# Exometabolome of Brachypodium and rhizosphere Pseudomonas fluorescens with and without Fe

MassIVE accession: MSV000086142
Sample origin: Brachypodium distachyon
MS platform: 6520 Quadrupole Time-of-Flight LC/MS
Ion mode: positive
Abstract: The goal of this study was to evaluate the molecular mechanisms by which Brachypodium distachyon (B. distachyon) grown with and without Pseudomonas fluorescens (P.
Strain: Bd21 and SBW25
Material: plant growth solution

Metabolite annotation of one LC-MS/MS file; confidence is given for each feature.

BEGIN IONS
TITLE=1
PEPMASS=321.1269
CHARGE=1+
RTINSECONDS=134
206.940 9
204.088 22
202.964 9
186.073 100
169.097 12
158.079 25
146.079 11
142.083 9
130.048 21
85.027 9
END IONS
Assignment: C12H21N2O8+; most likely C12H20N2O8 as [M+H]+. No structure assigned. Likely class: Carboxylic acids and derivatives.
Possible structures for C12H20N2O8 [M+H]+ (probability): 3-epi-3-hydroxy-2'-deoxymugineic acid, O=C(O)C(O)CCNC(CCN1CC(O)C1C(=O)O)C(=O)O 0.15; Mugineic acid, O=C(O)C(O)CCNC(C(=O)O)C(O)CN1CCC1C(=O)O 0.04; something else 0.81

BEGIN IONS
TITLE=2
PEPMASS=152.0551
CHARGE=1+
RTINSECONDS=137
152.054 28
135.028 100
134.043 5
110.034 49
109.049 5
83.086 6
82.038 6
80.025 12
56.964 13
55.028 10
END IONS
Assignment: Composition C5H6N5O+; not identified further.

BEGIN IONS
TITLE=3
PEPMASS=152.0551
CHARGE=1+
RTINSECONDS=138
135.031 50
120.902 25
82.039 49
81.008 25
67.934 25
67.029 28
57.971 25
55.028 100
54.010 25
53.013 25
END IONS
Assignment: Composition C5H6N5O+; not identified further.

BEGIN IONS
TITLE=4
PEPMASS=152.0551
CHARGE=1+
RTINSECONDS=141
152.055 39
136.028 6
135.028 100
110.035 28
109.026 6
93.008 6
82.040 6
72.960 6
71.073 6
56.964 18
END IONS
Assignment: Fragment formulas: 135.028 C5H3N4O+, 110.035 C4H4N3O+, 93.008 C4HN2O+, 82.040 C3H4N3+. Composition C5H6N5O+; not identified further.

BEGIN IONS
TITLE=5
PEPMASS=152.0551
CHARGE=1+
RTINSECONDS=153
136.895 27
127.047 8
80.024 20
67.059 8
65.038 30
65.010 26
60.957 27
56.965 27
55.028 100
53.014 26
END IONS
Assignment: Composition C5H6N5O+; not identified further.

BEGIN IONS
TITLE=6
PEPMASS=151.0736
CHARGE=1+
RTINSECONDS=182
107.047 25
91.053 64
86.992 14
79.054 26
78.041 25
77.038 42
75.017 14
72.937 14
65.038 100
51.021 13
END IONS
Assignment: Composition C9H11O2+; not identified further.

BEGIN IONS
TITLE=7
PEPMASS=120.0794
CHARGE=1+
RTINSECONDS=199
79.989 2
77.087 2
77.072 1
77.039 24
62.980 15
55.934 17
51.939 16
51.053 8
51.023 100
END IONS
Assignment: Composition C8H10N+; not identified further.

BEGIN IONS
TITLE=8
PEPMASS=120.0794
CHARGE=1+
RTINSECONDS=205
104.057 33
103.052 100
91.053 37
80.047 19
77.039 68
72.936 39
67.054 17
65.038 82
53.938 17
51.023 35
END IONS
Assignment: Fragments: 103.052 C8H7+, 65.038 C5H5+. Composition C8H10N+; not identified further.
